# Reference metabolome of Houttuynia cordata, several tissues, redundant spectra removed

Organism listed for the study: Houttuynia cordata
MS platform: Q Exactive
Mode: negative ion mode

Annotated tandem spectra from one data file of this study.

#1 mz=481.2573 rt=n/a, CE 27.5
78.959 ... 0.414 [O3P-]
96.970 ... 0.032
152.996 ... 0.614 [C3H6O5P-]
171.007 ... 0.171 [C3H8O6P-]
227.033 ... 0.029
245.043 ... 1.000 [C6H14O8P-]
246.047 ... 0.045
253.217 ... 0.624 [C16H29O2-]
254.221 ... 0.072
481.257 ... 0.504 [precursor]
ID: Fragments are those of a lysophosphatidylglycerol. Mass fits LPG 16:1, C22H43O9P, as [M-H]-.

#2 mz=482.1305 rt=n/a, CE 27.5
116.051 ... 0.027
133.051 ... 0.063 [C5H9O4-]
160.041 ... 1.000 [C9H6NO2-]
161.044 ... 0.060
191.056 ... 0.030
204.030 ... 0.066 [C10H6NO4-]
348.073 ... 0.031
366.083 ... 0.020
482.130 ... 0.299 [precursor]
ID: Likely formula C21H25NO12 ([M-H]-, ion C21H24NO12-).

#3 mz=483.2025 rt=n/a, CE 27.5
81.035 ... 0.054 [C5H5O-]
95.050 ... 0.040 [C6H7O-]
99.045 ... 0.037 [C5H7O2-]
125.025 ... 0.115 [C6H5O3-]
137.025 ... 0.174 [C7H5O3-]
161.025 ... 0.107 [C9H5O3-]
162.032 ... 0.037
165.020 ... 0.067 [C8H5O4-]
167.035 ... 0.164 [C8H7O4-]
174.032 ... 0.042
175.040 ... 0.065 [C10H7O3-]
189.020 ... 0.511
190.026 ... 0.054
203.035 ... 0.057 [C11H7O4-]
287.166 ... 0.037 [C18H23O3-]
299.166 ... 0.049 [C19H23O3-]
302.152 ... 0.474 [C18H22O4-•]
303.157 ... 0.065
315.162 ... 0.042 [C19H23O4-]
317.176 ... 0.071 [C19H25O4-]
447.094 ... 0.038
483.203 ... 1.000 [precursor]
ID: Best ion formula, uncertain: C27H31O8-.

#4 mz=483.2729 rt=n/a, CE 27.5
78.959 ... 0.083 [O3P-]
152.996 ... 0.167 [C3H6O5P-]
227.032 ... 0.032
255.233 ... 1.000 [C16H31O2-]
256.236 ... 0.109
483.273 ... 0.375 [precursor]
ID: LPG 16:0, C22H45O9P, [M-H]-; lysophosphatidylglycerol by its class-specific fragments.

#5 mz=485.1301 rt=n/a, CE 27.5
93.035 ... 0.025
108.022 ... 0.221 [C6H4O2-•]
123.045 ... 0.101 [C7H7O2-]
152.012 ... 0.497 [C7H4O4-•]
153.015 ... 0.022
167.035 ... 1.000 [C8H7O4-]
168.039 ... 0.050
173.046 ... 0.055 [C7H9O5-]
177.019 ... 0.054 [C9H5O4-]
191.056 ... 0.060 [C7H11O6-]
231.103 ... 0.022
249.113 ... 0.020
329.088 ... 0.020
ID: Likely formula C21H26O13 ([M-H]-, ion C21H25O13-).

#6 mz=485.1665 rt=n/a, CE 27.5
59.014 ... 0.061 [C2H3O2-]
71.014 ... 0.057 [C3H3O2-]
78.959 ... 0.061
85.030 ... 0.082 [C4H5O2-]
87.009 ... 0.056 [C3H3O3-]
93.035 ... 0.310 [C6H5O-]
96.960 ... 0.059
96.970 ... 0.133
111.046 ... 0.069 [C6H7O2-]
155.035 ... 0.061 [C7H7O4-]
173.046 ... 0.605 [C7H9O5-]
176.048 ... 0.264 [C10H8O3-•]
177.092 ... 0.315 [C11H13O2-]
187.077 ... 0.126 [C12H11O2-]
191.056 ... 1.000 [C7H11O6-]
205.087 ... 0.520 [C12H13O3-]
231.103 ... 0.088 [C14H15O3-]
249.113 ... 0.526 [C14H17O4-]
267.124 ... 0.173 [C14H19O5-]
293.103 ... 0.057 [C15H17O6-]
467.156 ... 0.263 [C22H27O11- (H2O lost)]
485.167 ... 0.685 [precursor]
ID: Likely formula C22H30O12 ([M-H]-, ion C22H29O12-).

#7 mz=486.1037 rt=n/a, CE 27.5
93.035 ... 0.223 [C6H5O-]
116.051 ... 0.042 [C8H6N-]
137.025 ... 0.336 [C7H5O3-]
160.041 ... 1.000 [C9H6NO2-]
161.044 ... 0.060
204.030 ... 0.124 [C10H6NO4-]
348.073 ... 0.062 [C16H14NO8-]
366.083 ... 0.037
486.104 ... 0.195 [precursor]
ID: C23H20NO11- fits the precursor and fragments; [M-H]- of C23H21NO11. Structure not assigned.

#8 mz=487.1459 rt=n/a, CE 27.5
119.050 ... 0.799 [C8H7O-]
120.054 ... 0.040
145.030 ... 0.034
163.040 ... 1.000 [C9H7O3-]
164.044 ... 0.060
325.093 ... 0.177 [C15H17O8-]
ID: Likely formula C21H28O13 ([M-H]-, ion C21H27O13-). Likely class: Organooxygen compounds.

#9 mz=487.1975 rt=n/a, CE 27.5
71.014 ... 0.039
93.035 ... 0.065 [C6H5O-]
111.045 ... 0.054 [C6H7O2-]
155.035 ... 0.048 [C7H7O4-]
172.053 ... 0.049
173.046 ... 0.173 [C7H9O5-]
173.061 ... 0.037
185.061 ... 0.096 [C12H9O2-]
191.056 ... 0.058 [C7H11O6-]
199.077 ... 0.060 [C13H11O2-]
200.084 ... 0.047
229.051 ... 0.092 [C13H9O4-]
230.058 ... 0.099
243.139 ... 0.411 [C16H19O2-]
244.075 ... 0.039
244.142 ... 0.042
251.144 ... 0.038
267.139 ... 0.042 [C18H19O2-]
269.155 ... 0.218 [C18H21O2-]
313.145 ... 1.000 [C19H21O4-]
314.148 ... 0.117
487.198 ... 0.090 [precursor]
ID: Level 4: C26H32O9 | [M-H]-.

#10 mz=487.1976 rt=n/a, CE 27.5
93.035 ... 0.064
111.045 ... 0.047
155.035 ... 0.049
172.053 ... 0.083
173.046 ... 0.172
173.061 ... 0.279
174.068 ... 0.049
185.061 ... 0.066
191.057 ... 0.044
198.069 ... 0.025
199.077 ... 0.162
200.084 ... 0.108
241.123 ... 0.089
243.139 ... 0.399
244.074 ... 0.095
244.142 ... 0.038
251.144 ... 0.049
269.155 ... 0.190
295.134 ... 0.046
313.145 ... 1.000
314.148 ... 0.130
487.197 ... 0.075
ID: Unassigned.

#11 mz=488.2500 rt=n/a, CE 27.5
59.014 ... 0.076 [C2H3O2-]
75.009 ... 0.409 [C2H3O3-]
84.046 ... 0.215 [C4H6NO-]
96.009 ... 0.060 [C4H2NO2-]
96.046 ... 0.074 [C5H6NO-]
98.025 ... 0.145 [C4H4NO2-]
126.904 ... 0.084
135.030 ... 0.383 [C4H7O5-]
173.046 ... 0.069 [C7H9O5-]
179.144 ... 1.000 [C12H19O-]
180.147 ... 0.071
182.046 ... 0.090 [C8H8NO4-]
184.062 ... 0.131 [C8H10NO4-]
250.145 ... 0.272 [C14H20NO3-]
280.155 ... 0.072 [C15H22NO4-]
316.192 ... 0.147
336.182 ... 0.766 [C18H26NO5-]
337.186 ... 0.148
338.198 ... 0.308 [C18H28NO5-]
360.183 ... 0.103 [C20H26NO5-]
378.192 ... 0.147 [C20H28NO6-]
410.219 ... 0.304 [C21H32NO7- (C2H6O3 lost)]
ID: Level 4: C23H38NO10-.

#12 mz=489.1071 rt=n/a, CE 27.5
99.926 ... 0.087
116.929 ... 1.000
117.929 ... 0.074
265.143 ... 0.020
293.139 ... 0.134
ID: Unassigned.

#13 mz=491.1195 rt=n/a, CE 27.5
57.035 ... 0.125 [C3H5O-]
59.014 ... 0.149 [C2H3O2-]
71.014 ... 0.080 [C3H3O2-]
85.030 ... 0.077 [C4H5O2-]
87.009 ... 0.064 [C3H3O3-]
93.035 ... 0.239 [C6H5O-]
99.045 ... 0.114 [C5H7O2-]
101.025 ... 0.070 [C4H5O3-]
173.046 ... 0.433 [C7H9O5-]
191.056 ... 0.682 [C7H11O6-]
209.061 ... 0.158 [C14H9O2-]
211.043 ... 0.062
211.077 ... 0.394 [C14H11O2-]
212.048 ... 0.067
227.071 ... 0.063 [C14H11O3-]
255.066 ... 0.212 [C15H11O4-]
273.077 ... 0.470 [C15H13O5-]
299.056 ... 0.577 [C16H11O6-]
300.059 ... 0.062
317.067 ... 1.000 [C16H13O7-]
318.071 ... 0.120
491.119 ... 0.587 [precursor]
ID: Likely formula C23H24O12 ([M-H]-, ion C23H23O12-). Likely class: Organooxygen compounds.

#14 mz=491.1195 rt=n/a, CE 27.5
57.034 ... 0.415 [C3H5O-]
59.014 ... 0.776 [C2H3O2-]
61.988 ... 0.634
70.892 ... 0.535
71.014 ... 0.321 [C3H3O2-]
85.030 ... 0.262 [C4H5O2-]
93.035 ... 0.209 [C6H5O-]
99.045 ... 0.241 [C5H7O2-]
109.030 ... 0.212 [C6H5O2-]
135.046 ... 0.299 [C8H7O2-]
173.046 ... 0.291 [C7H9O5-]
191.056 ... 0.276 [C7H11O6-]
234.913 ... 0.183
255.029 ... 0.230
284.032 ... 0.409 [C15H8O6-•]
285.040 ... 1.000 [C15H9O6-]
298.013 ... 0.248
313.035 ... 0.323 [C16H9O7-]
347.171 ... 0.654
389.184 ... 0.247
431.098 ... 0.460 [C21H19O10- (C2H4O2 lost)]
491.119 ... 0.387 [precursor]
ID: The ion is C23H23O12-.

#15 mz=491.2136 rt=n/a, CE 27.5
57.035 ... 1.000 [C3H5O-]
59.014 ... 0.794 [C2H3O2-]
61.988 ... 0.049
71.014 ... 0.386 [C3H3O2-]
73.030 ... 0.254 [C3H5O2-]
83.014 ... 0.082 [C4H3O2-]
85.030 ... 0.078 [C4H5O2-]
89.025 ... 0.268 [C3H5O3-]
99.045 ... 0.754 [C5H7O2-]
101.025 ... 0.552 [C4H5O3-]
113.025 ... 0.184 [C5H5O3-]
119.035 ... 0.131 [C4H7O4-]
123.046 ... 0.162 [C7H7O2-]
125.025 ... 0.308 [C6H5O3-]
143.036 ... 0.080 [C6H7O4-]
149.046 ... 0.051 [C5H9O5-]
161.046 ... 0.162 [C6H9O5-]
179.056 ... 0.164 [C6H11O6-]
191.056 ... 0.074 [C7H11O6-]
347.171 ... 0.110 [C16H27O8-]
389.182 ... 0.065 [C18H29O9-]
491.214 ... 0.427 [precursor]
ID: Likely formula C22H36O12 ([M-H]-, ion C22H35O12-).

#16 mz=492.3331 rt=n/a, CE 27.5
61.988 ... 0.031
69.035 ... 0.021
110.025 ... 0.031
122.025 ... 0.021
140.036 ... 0.077 [C6H6NO3-]
197.155 ... 0.996 [C12H21O2-]
198.159 ... 0.063
264.161 ... 0.192 [C15H22NO3-]
265.163 ... 0.022
294.171 ... 1.000 [C16H24NO4-]
295.174 ... 0.118
ID: Best formula C28H47NO6 as [M-H]-; not identified further.

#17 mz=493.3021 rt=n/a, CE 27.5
57.035 ... 0.056 [C3H5O-]
59.014 ... 0.129 [C2H3O2-]
61.988 ... 0.162
71.014 ... 0.091 [C3H3O2-]
73.030 ... 0.026 [C3H5O2-]
83.014 ... 0.020 [C4H3O2-]
85.030 ... 0.047 [C4H5O2-]
87.009 ... 0.019 [C3H3O3-]
89.024 ... 0.017 [C3H5O3-]
99.045 ... 0.051 [C5H7O2-]
101.025 ... 0.056 [C4H5O3-]
113.025 ... 0.025 [C5H5O3-]
125.025 ... 0.021 [C6H5O3-]
127.113 ... 0.015 [C8H15O-]
191.057 ... 0.018 [C7H11O6-]
313.238 ... 0.033 [C18H33O4-]
329.234 ... 0.012 [C18H33O5-]
331.249 ... 0.181 [C18H35O5-]
332.252 ... 0.029
431.099 ... 0.017
475.292 ... 0.043 [C24H43O9- (H2O lost)]
493.302 ... 1.000 [precursor]
ID: The ion is C24H45O10-.

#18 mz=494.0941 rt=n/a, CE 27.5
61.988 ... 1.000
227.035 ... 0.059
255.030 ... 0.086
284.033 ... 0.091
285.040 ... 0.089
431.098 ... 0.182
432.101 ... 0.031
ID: No annotation.

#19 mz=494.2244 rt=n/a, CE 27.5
61.988 ... 1.000
135.030 ... 0.056 [C4H7O5-]
209.191 ... 0.106 [C14H25O-]
221.191 ... 0.059 [C15H25O-]
237.186 ... 0.031
265.181 ... 0.066 [C16H25O3-]
293.176 ... 0.628 [C17H25O4-]
294.179 ... 0.083
295.191 ... 0.026
321.171 ... 0.056 [C18H25O5-]
ID: The ion is best explained as C21H36NO12-.

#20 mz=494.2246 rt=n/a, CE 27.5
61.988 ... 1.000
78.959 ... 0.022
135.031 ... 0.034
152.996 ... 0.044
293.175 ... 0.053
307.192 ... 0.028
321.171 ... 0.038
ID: No annotation.

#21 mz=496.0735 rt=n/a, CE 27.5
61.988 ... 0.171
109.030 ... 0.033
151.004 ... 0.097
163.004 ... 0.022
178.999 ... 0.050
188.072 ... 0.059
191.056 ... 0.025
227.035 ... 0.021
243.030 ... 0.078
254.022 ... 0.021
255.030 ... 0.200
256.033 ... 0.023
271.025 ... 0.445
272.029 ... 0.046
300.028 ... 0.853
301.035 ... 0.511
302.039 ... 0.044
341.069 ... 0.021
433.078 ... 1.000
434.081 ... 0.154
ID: Unassigned.

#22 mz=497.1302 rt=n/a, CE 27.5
61.988 ... 0.132
71.014 ... 0.022
93.035 ... 0.133 [C6H5O-]
109.030 ... 0.025
111.045 ... 0.036
133.030 ... 0.075 [C8H5O2-]
134.038 ... 0.032
135.046 ... 1.000 [C8H7O2-]
136.049 ... 0.053
137.025 ... 0.082 [C7H5O3-]
155.036 ... 0.023
161.025 ... 0.326 [C9H5O3-]
173.046 ... 0.063 [C7H9O5-]
179.035 ... 0.994 [C9H7O4-]
180.039 ... 0.059
191.056 ... 0.084 [C7H11O6-]
272.093 ... 0.030
335.078 ... 0.652 [C16H15O8-]
336.081 ... 0.067
341.088 ... 0.033
497.130 ... 0.349 [precursor]
ID: The ion is C22H25O13-.

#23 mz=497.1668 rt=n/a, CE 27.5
61.988 ... 0.159
69.035 ... 0.029 [C4H5O-]
93.035 ... 0.061 [C6H5O-]
95.014 ... 0.019
97.030 ... 0.020
123.009 ... 0.061
124.017 ... 0.217 [C6H4O3-•]
125.025 ... 0.524 [C6H5O3-]
133.030 ... 0.023
135.046 ... 0.223 [C8H7O2-]
137.025 ... 0.045 [C7H5O3-]
149.996 ... 0.269
151.004 ... 0.035
161.025 ... 0.063 [C9H5O3-]
167.035 ... 0.025 [C8H7O4-]
168.007 ... 0.588 [C7H4O5-•]
169.014 ... 0.050 [C7H5O5-]
179.035 ... 0.190 [C9H7O4-]
191.056 ... 0.039 [C7H11O6-]
313.057 ... 0.020
335.078 ... 0.028 [C16H15O8-]
497.167 ... 1.000 [precursor]
ID: The ion is C23H29O12-.

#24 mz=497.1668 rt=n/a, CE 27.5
61.988 ... 0.159
69.035 ... 0.029 [C4H5O-]
93.035 ... 0.061 [C6H5O-]
95.014 ... 0.019
97.030 ... 0.020
123.009 ... 0.061
124.017 ... 0.217 [C6H4O3-•]
125.025 ... 0.524 [C6H5O3-]
133.030 ... 0.023
135.046 ... 0.223 [C8H7O2-]
137.025 ... 0.045 [C7H5O3-]
149.996 ... 0.269
151.004 ... 0.035
161.025 ... 0.063 [C9H5O3-]
167.035 ... 0.025 [C8H7O4-]
168.007 ... 0.588 [C7H4O5-•]
169.014 ... 0.050 [C7H5O5-]
179.035 ... 0.190 [C9H7O4-]
191.056 ... 0.039 [C7H11O6-]
313.057 ... 0.020
335.078 ... 0.028 [C16H15O8-]
497.167 ... 1.000 [precursor]
ID: The ion is C23H29O12-.

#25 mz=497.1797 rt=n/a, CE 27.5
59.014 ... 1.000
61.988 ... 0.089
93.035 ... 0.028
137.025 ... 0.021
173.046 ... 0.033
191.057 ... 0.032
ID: Unknown.
